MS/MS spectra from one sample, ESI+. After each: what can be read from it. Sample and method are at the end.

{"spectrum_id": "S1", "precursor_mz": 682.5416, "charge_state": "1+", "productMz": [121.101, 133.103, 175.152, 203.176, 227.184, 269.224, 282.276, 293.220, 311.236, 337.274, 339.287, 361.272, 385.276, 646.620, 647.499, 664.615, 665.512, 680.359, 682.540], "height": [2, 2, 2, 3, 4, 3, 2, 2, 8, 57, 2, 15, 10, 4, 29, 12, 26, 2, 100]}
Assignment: Lipid: DG 40:8 (C43H68O5, [M+NH4]+). Elutes at 426 s.
Assigned peaks: 682.540 C43H72NO5+ (precursor); 665.512 C43H69O5+ loss of NH3; 385.276 C25H37O3+; 337.274 C21H37O3+; 311.236 C22H31O+

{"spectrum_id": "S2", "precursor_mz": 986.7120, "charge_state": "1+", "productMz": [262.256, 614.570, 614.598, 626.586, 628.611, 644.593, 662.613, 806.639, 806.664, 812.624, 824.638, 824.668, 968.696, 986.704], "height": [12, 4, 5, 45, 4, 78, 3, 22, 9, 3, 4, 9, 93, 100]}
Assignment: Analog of Hex2Cer 42:3;O2; mass difference +15.9949, +O. Ion C54H100NO14+, neutral C54H99NO14. Suggests an extra oxygen (hydroxylated or oxidized form). Treat the relationship as a lead only. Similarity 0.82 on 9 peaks. Elutes at 428 s.
Assigned peaks: 986.704 C54H100NO14+ (precursor); 806.639 C44H88NO11+; 662.613 C42H80NO4+; 626.586 C42H76NO2+

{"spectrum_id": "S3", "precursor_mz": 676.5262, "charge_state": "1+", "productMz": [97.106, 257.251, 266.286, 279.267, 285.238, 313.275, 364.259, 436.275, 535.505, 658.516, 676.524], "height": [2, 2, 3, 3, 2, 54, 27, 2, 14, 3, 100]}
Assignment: Level 3: C37H74NO7P | [M+H]+ | PE O-32:1 or isomer. Only the total of carbons and double bonds is known. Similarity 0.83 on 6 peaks. Elutes at 429 s.
Assigned peaks: 676.524 C37H75NO7P+ (precursor); 364.259 C22H36O4+•; 313.275 C19H37O3+; 266.286 C18H36N+

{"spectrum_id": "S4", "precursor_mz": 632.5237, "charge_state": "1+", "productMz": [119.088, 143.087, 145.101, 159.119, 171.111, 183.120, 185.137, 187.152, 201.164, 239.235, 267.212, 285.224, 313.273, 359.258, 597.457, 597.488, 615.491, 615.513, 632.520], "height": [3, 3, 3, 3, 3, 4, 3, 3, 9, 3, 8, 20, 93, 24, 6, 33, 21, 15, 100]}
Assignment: Lipid: DG 16:0_20:5 (C39H66O5, [M+NH4]+). Double-bond positions are not determined. Elutes at 431 s.
Assigned peaks: 632.520 C39H70NO5+ (precursor); 597.488 C39H65O4+ loss of H2O + NH3; 359.258 C23H35O3+; 313.273 C19H37O3+; 267.212 C20H27+; 201.164 C15H21+

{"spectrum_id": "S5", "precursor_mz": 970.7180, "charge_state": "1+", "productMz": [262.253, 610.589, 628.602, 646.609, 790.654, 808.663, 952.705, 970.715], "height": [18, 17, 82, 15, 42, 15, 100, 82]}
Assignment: Likely formula C54H99NO13 ([M+H]+, ion C54H100NO13+). Likely class: Sphingolipids. Elutes at 433 s.
Assigned peaks: 970.715 C54H100NO13+ (precursor); 952.705 C54H98NO12+ loss of H2O; 790.654 C48H88NO7+; 628.602 C42H78NO2+; 262.253 C18H32N+

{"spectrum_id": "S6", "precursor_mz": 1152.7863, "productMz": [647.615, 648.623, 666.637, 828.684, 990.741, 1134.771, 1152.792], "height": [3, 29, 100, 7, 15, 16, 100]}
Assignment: Not annotated. Elutes at 433 s.

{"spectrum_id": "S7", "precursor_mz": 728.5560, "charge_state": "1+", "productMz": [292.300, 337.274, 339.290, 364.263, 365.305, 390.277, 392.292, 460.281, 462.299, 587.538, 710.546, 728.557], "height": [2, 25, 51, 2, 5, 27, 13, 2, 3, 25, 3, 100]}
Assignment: Likely formula C41H78NO7P ([M+H]+, ion C41H79NO7P+). Likely class: Glycerophospholipids. Elutes at 434 s.
Assigned peaks: 728.557 C41H79NO7P+ (precursor); 710.546 C41H77NO6P+ loss of H2O; 587.538 C39H71O3+; 462.299 C23H45NO6P+; 392.292 C20H43NO4P+; 365.305 C23H41O3+; 339.290 C21H39O3+; 337.274 C21H37O3+

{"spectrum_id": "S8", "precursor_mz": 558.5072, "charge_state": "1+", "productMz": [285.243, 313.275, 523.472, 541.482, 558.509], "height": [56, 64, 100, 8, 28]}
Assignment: DG 14:0_16:0, C33H64O5, [M+NH4]+; diacylglycerol by its class-specific fragments. Branching and the place of the chain on the backbone are not determined. Elutes at 437 s.
Assigned peaks: 558.509 C33H68NO5+ (precursor); 541.482 C33H65O5+ loss of NH3; 523.472 C33H63O4+ loss of H2O + NH3; 313.275 C19H37O3+; 285.243 C17H33O3+

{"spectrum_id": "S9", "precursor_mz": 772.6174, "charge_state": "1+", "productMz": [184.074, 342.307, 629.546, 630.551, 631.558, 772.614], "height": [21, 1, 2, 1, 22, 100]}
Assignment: Level 3: PC O-36:2 | C44H86NO7P | [M+H]+. Elutes at 440 s.

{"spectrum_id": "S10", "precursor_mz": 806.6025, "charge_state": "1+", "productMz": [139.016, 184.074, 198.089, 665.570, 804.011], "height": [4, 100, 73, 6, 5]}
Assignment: Best ion formula, uncertain: C47H85NO7P+. Likely class: Glycerophospholipids. Elutes at 441 s.
Assigned peaks: 198.089 C6H17NO4P+; 139.016 C3H8O4P+

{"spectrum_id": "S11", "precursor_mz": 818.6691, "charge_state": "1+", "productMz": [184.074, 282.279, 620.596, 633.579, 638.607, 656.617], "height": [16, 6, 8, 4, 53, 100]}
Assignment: Likely formula C46H91NO10 ([M+H]+, ion C46H92NO10+). Elutes at 443 s.
Assigned peaks: 656.617 C40H82NO5+; 638.607 C40H80NO4+; 620.596 C40H78NO3+; 282.279 C18H36NO+

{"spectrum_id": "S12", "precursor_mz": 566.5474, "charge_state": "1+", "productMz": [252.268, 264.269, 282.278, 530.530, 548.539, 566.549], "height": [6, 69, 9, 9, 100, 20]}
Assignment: Lipid: Cer 18:1;O2/18:0 (C36H71NO3, [M+H]+). Elutes at 444 s.
Assigned peaks: 566.549 C36H72NO3+ (precursor); 548.539 C36H70NO2+ loss of H2O; 530.530 C36H68NO+ loss of 2 H2O; 282.278 C18H36NO+; 264.269 C18H34N+; 252.268 C17H34N+

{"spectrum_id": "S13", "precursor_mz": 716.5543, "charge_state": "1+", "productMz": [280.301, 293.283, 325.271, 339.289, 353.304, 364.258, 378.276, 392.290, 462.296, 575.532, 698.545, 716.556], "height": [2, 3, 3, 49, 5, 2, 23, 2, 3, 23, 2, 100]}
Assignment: Likely formula C40H78NO7P ([M+H]+, ion C40H79NO7P+). Likely class: Glycerophospholipids. Elutes at 445 s.
Assigned peaks: 716.556 C40H79NO7P+ (precursor); 462.296 C23H45NO6P+; 378.276 C19H41NO4P+; 353.304 C22H41O3+; 339.289 C21H39O3+; 293.283 C20H37O+

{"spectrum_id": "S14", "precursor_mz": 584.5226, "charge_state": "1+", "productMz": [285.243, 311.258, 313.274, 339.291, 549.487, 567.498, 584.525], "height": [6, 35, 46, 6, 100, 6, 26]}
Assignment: DG 16:0_16:1, C35H66O5, [M+NH4]+; diacylglycerol by its class-specific fragments. Chain lengths come from the fragments; sn-positions and double-bond positions are open. Elutes at 447 s.
Assigned peaks: 584.525 C35H70NO5+ (precursor); 567.498 C35H67O5+ loss of NH3; 549.487 C35H65O4+ loss of H2O + NH3; 339.291 C21H39O3+; 313.274 C19H37O3+; 311.258 C19H35O3+; 285.243 C17H33O3+

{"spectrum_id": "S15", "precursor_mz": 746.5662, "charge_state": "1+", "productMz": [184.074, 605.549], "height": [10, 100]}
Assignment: Ion formula C41H81NO8P+; adduct and structure open. Likely class: Glycerophospholipids. Elutes at 447 s.
Assigned peaks: 605.549 C39H73O4+

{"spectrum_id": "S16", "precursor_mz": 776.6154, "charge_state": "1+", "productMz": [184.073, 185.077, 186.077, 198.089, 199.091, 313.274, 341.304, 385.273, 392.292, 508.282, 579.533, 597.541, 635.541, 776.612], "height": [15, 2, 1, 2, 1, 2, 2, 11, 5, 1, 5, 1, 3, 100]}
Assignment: Lipid: PC 35:0 (C43H86NO8P, [M+H]+). Elutes at 452 s.
Assigned peaks: 776.612 C43H87NO8P+ (precursor); 635.541 C36H76O6P+; 579.533 C37H71O4+; 392.292 C20H43NO4P+; 341.304 C21H41O3+; 313.274 C19H37O3+; 198.089 C6H17NO4P+

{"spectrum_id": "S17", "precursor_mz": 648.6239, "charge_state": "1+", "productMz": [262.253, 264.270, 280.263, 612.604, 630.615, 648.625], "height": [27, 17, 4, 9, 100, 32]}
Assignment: Lipid Cer 42:2;O2 (C42H81NO3, [M+H]+), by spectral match. Compound class: ceramide. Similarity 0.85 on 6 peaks. Elutes at 454 s.
Assigned peaks: 648.625 C42H82NO3+ (precursor); 264.270 C18H34N+

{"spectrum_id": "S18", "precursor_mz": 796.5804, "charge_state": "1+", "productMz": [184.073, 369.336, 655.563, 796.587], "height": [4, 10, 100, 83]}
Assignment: Ion formula C45H83NO8P+; adduct and structure open. Likely class: Glycerophospholipids. Elutes at 455 s.
Assigned peaks: 796.587 C45H83NO8P+ (precursor); 655.563 C43H75O4+; 369.336 C23H45O3+

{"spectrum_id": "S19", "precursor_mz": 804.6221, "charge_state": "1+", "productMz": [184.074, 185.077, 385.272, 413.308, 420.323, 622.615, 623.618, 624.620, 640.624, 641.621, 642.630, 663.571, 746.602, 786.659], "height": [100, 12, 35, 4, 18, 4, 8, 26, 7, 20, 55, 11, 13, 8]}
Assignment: Ion formula C46H88NNaO6P+; adduct and structure open. This ion alone may not settle the call. Elutes at 455 s.
Assigned peaks: 746.602 C46H83O5P+•

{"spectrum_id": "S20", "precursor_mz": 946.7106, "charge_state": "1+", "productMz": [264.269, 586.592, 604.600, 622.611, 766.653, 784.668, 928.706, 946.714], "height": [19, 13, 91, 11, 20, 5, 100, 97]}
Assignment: Likely formula C52H99NO13 ([M+H]+, ion C52H100NO13+). Likely class: Sphingolipids. Elutes at 455 s.
Assigned peaks: 946.714 C52H100NO13+ (precursor); 928.706 C52H98NO12+ loss of H2O; 784.668 C46H90NO8+; 766.653 C46H88NO7+; 622.611 C40H80NO3+; 604.600 C40H78NO2+; 586.592 C40H76NO+; 264.269 C18H34N+

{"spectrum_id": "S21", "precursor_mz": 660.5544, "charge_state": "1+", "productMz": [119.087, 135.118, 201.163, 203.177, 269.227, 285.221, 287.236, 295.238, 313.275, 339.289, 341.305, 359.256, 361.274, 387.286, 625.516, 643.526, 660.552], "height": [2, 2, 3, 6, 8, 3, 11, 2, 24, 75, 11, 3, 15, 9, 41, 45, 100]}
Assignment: Best formula C39H75NO5 as [M+Na]+; not identified further. Elutes at 457 s.
Assigned peaks: 660.552 C39H75NNaO5+ (precursor); 643.526 C39H72NaO5+ loss of NH3; 387.286 C23H40NaO3+; 361.274 C23H37O3+; 359.256 C21H36NaO3+; 341.305 C21H41O3+; 313.275 C19H37O3+; 269.227 C20H29+

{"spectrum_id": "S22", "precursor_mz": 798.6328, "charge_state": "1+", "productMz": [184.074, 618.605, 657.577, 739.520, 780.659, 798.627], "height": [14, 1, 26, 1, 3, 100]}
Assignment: [M+H]+ of PC O-38:3, C46H88NO7P (rule-based lipid annotation). Only the total of carbons and double bonds is known. Elutes at 460 s.

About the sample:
Organism or sample type: Mus musculus
Run details: health: control; material: kidney; enos background: +/+; genotype: db/m
Study: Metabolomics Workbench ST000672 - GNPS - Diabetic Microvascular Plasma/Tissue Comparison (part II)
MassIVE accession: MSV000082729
